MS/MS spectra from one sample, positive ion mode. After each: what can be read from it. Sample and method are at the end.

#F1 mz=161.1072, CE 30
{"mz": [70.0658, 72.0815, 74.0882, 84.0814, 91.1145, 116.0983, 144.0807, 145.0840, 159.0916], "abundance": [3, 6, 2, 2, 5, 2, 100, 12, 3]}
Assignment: Peaks explained: 144.0807 C10H10N+, 72.0815 C4H10N+. C10H13N2+; most likely C10H12N2 as [M+H]+. No structure assigned. Estimated probability 0.99. Retention time: 13.7 min.
Possible structures for C10H12N2 [M+H]+ (probability): Tryptamine, NCCc1c[nH]c2ccccc12, p=0.45; other, p=0.55

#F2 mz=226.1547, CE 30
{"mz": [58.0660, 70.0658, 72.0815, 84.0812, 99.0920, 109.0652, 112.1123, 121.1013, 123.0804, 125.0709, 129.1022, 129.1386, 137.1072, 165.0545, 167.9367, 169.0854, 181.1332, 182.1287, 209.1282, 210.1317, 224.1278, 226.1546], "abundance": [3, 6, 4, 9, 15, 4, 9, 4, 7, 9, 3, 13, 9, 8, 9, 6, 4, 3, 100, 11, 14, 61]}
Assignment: Fragments: 209.1282 C11H17N2O2+, 129.1386 C7H17N2+, 99.0920 C5H11N2+. C11H20N3O2+; most likely C11H19N3O2 as [M+H]+. No structure assigned. Estimated probability 0.80. Retention time: 13.2 min.

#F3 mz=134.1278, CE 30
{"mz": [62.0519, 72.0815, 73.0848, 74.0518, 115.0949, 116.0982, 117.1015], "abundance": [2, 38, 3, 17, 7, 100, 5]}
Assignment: Unknown. Retention time: 13.1 min.

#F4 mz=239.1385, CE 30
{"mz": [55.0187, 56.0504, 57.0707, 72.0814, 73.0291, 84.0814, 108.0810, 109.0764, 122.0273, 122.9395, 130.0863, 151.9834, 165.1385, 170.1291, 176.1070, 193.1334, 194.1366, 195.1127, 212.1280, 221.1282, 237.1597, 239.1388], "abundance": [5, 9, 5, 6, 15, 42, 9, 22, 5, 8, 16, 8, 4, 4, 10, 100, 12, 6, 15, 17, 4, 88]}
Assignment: Assigned ions: 221.1282 C12H17N2O2+, 193.1334 C11H17N2O+, 130.0863 C6H12NO2+, 109.0764 C6H9N2+, 84.0814 C5H10N+, 73.0291 C3H5O2+. The ion is C12H19N2O3+. Likely class: Carboxylic acids and derivatives. Estimated probability 0.99. Retention time: 13.3 min.

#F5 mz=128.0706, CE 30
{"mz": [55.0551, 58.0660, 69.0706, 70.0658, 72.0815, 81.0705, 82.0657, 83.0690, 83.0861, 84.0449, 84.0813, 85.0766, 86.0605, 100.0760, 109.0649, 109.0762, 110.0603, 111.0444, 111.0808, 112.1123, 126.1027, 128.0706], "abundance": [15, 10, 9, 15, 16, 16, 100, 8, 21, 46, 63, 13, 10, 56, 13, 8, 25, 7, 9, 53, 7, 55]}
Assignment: Assigned ions: 110.0603 C6H8NO+, 100.0760 C5H10NO+, 84.0813 C5H10N+, 84.0449 C4H6NO+, 82.0657 C5H8N+, 72.0815 C4H10N+. The ion is C6H10NO2+. Estimated probability 0.97. Retention time: 13.4 min.

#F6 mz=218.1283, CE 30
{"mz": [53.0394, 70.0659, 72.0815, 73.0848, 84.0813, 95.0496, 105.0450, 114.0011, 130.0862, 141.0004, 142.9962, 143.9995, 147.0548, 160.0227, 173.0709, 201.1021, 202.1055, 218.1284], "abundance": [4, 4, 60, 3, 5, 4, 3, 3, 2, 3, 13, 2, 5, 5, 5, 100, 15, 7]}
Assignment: Fragment formulas: 201.1021 C12H13N2O+, 173.0709 C10H9N2O+, 84.0813 C5H10N+, 72.0815 C4H10N+. C12H16N3O+; most likely C12H15N3O as [M+H]+. No structure assigned. Estimated probability 0.95. Retention time: 12.4 min.
Possible structures for C12H15N3O [M+H]+ (probability): 3-(4-aminobutyl)quinazolin-4-one, NCCCCn1cnc2ccccc2c1=O, p=0.12; N-(4-aminobutyl)-4-cyanobenzamide, N#Cc1ccc(C(=O)NCCCCN)cc1 (in silico), p=0.04; other, p=0.84

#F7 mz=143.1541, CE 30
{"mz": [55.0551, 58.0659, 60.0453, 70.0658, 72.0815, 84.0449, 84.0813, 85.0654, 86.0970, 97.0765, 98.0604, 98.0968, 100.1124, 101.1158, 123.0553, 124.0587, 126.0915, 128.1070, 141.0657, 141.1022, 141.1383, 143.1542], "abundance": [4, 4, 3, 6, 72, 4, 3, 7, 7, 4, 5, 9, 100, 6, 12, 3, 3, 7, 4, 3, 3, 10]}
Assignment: Fragments: 100.1124 C6H14N+, 98.0968 C6H12N+, 86.0970 C5H12N+, 72.0815 C4H10N+. The ion is C8H19N2+. Estimated probability 0.99. Retention time: 12.4 min.

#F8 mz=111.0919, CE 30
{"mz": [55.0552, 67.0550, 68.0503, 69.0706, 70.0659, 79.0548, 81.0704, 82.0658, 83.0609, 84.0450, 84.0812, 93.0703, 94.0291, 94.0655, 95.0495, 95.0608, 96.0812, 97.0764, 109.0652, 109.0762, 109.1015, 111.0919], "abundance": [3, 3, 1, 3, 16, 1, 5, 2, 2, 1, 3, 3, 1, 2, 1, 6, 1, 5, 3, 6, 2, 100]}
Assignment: Fragments: 97.0764 C5H9N2+, 95.0608 C5H7N2+, 70.0659 C4H8N+, 67.0550 C5H7+. The ion is C6H11N2+. Estimated probability 1.00. Retention time: 12.6 min.

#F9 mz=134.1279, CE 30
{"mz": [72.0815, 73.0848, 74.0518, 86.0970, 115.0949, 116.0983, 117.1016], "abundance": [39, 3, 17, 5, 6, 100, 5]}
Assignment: No confident match or formula. Retention time: 12.5 min.

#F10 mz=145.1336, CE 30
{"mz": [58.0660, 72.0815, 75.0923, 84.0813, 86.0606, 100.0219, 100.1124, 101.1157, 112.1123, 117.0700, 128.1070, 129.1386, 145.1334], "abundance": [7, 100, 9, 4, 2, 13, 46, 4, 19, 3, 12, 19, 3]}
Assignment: Fragments: 128.1070 C7H14NO+, 100.1124 C6H14N+, 72.0815 C4H10N+. C7H17N2O+; most likely C7H16N2O as [M+H]+. No structure assigned. Estimated probability 0.93. Retention time: 13.3 min.
Possible structures for C7H16N2O [M+H]+ (probability): N-(4-aminobutyl)propanamide, CCC(=O)NCCCCN (in silico), p=0.17; other, p=0.83

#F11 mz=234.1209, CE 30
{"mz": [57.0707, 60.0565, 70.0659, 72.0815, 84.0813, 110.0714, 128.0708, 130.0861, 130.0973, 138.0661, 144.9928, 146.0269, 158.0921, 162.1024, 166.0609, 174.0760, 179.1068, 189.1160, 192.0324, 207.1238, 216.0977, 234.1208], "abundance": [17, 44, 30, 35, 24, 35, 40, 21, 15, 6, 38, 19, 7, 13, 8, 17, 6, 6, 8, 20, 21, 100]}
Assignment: The ion is C10H17N3NaO2+. Another ion of the same compound would help confirm this. Estimated probability 0.91. Retention time: 12.4 min.

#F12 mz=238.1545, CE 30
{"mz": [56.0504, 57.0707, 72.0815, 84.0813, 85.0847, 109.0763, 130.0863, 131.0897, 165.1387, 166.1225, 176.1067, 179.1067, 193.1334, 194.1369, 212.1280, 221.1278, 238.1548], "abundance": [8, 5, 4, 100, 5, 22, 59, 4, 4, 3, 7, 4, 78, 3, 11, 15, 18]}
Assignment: Assigned ions: 193.1334 C11H17N2O+, 84.0813 C5H10N+. C12H20N3O2+; most likely C12H19N3O2 as [M+H]+. No structure assigned. Likely class: Carboxylic acids and derivatives. Estimated probability 0.86. Retention time: 13.9 min.
Possible structures for C12H19N3O2 [M+H]+ (probability): 2-amino-6-(pyridin-2-ylmethylamino)hexanoic acid, NC(CCCCNCc1ccccn1)C(=O)O, p=0.45; 1H-azepin-2-yl (2S)-2,6-diaminohexanoate, NCCCCC(N)C(=O)OC1=CC=CC=CN1, p=0.09; 2-amino-6-(pyridin-3-ylmethylamino)hexanoic acid, NC(CCCCNCc1cccnc1)C(=O)O, p=0.08; 2-amino-6-(4-aminoanilino)hexanoic acid, Nc1ccc(NCCCCC(N)C(=O)O)cc1, p=0.07; other, p=0.31

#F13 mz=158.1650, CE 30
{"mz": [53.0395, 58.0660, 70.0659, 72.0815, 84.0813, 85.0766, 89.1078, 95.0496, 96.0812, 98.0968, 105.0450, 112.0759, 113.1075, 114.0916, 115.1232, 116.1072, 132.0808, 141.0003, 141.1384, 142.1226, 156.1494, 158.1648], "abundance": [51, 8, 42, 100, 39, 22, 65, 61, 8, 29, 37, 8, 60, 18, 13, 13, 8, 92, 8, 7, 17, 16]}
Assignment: The ion is C8H20N3+. Estimated probability 0.92. Retention time: 14.0 min.

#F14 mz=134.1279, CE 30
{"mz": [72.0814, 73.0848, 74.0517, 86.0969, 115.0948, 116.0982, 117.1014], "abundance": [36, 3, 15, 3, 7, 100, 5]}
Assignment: No annotation. Retention time: 13.4 min.

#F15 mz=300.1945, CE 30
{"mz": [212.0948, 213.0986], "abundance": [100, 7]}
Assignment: Unknown. Retention time: 14.0 min.

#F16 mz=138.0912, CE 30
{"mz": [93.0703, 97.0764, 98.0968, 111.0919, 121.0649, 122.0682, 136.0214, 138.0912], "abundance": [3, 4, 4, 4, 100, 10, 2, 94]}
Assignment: The ion is C8H12NO+. Estimated probability 1.00. Retention time: 12.4 min.

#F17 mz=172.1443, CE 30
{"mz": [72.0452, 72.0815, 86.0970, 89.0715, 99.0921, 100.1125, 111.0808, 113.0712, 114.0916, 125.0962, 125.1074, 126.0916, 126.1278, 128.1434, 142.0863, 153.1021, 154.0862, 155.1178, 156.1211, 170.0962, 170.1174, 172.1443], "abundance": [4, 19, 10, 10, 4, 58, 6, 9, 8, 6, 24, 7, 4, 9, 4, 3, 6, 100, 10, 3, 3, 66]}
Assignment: Fragments: 155.1178 C8H15N2O+, 125.1074 C7H13N2+, 100.1125 C6H14N+, 89.0715 C3H9N2O+, 86.0970 C5H12N+, 72.0815 C4H10N+. The ion is C8H18N3O+. Estimated probability 0.97. Retention time: 12.5 min.

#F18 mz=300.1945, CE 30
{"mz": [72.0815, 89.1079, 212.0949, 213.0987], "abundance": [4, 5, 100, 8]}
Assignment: Not annotated. Retention time: 12.8 min.

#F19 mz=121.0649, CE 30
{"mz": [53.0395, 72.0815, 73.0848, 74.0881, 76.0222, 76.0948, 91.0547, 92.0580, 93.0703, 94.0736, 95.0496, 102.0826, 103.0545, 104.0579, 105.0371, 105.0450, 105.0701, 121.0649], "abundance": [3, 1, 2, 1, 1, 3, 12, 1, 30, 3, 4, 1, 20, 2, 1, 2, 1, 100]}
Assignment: Peaks explained: 103.0545 C8H7+, 93.0703 C7H9+, 91.0547 C7H7+. The ion is C8H9O+. Estimated probability 1.00. Retention time: 12.4 min.

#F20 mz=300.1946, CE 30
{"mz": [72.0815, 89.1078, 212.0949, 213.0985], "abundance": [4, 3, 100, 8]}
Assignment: No confident match or formula. Retention time: 12.6 min.

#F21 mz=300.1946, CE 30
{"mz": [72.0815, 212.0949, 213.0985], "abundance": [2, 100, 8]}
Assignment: Unknown. Retention time: 13.8 min.

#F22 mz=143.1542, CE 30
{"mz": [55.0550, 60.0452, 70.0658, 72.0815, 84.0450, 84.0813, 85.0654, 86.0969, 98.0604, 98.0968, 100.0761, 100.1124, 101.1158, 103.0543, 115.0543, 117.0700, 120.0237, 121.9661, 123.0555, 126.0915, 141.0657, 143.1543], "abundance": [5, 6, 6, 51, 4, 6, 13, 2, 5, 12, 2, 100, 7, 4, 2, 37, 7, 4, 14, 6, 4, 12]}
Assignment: Fragments: 100.1124 C6H14N+, 98.0968 C6H12N+, 84.0813 C5H10N+, 72.0815 C4H10N+, 70.0658 C4H8N+, 55.0550 C4H7+. The ion is C8H19N2+. Estimated probability 0.99. Retention time: 13.9 min.

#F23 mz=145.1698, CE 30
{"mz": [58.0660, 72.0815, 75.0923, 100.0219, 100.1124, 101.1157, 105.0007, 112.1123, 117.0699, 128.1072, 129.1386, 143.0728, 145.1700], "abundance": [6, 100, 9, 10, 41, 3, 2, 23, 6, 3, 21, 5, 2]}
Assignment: Fragment formulas: 100.1124 C6H14N+, 72.0815 C4H10N+. The ion is C8H21N2+. Likely class: Organonitrogen compounds. Estimated probability 1.00. Retention time: 13.8 min.

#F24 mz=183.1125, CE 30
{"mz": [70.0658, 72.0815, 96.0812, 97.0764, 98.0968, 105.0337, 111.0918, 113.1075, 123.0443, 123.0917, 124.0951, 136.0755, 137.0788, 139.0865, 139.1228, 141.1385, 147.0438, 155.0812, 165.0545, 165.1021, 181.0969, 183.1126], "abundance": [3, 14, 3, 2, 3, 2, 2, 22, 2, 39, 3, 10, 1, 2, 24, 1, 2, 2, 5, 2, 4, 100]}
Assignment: Peaks explained: 139.1228 C8H15N2+, 123.0917 C7H11N2+. The ion is C9H15N2O2+. Estimated probability 0.99. Retention time: 12.9 min.

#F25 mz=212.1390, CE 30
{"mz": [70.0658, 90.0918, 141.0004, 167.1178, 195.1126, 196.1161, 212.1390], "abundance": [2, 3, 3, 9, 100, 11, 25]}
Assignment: Fragment formulas: 195.1126 C10H15N2O2+, 167.1178 C9H15N2O+. The ion is C10H18N3O2+. Likely class: Carboxylic acids and derivatives. Estimated probability 0.93. Retention time: 12.3 min.
Possible structures (probability): NCCCC1NC(=O)C2CCCN2C1=O as [M+H]+, p=0.34; O=C1C2CCCN2C(=O)C2CCCN12 as [M+NH4]+, p=0.07; other, p=0.59

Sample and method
Organism or sample type: Mus musculus gut microbiota
Acquired on: Thermo Q Exactive Orbitrap
Study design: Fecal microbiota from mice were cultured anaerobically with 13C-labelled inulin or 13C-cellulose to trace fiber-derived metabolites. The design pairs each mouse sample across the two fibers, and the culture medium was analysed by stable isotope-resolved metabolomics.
Dose: 4 g/L
Treatment: 13C-cellulose
Material: culture medium of fecal microbiota
Time: 24 h
Method: HILIC positive mode
Data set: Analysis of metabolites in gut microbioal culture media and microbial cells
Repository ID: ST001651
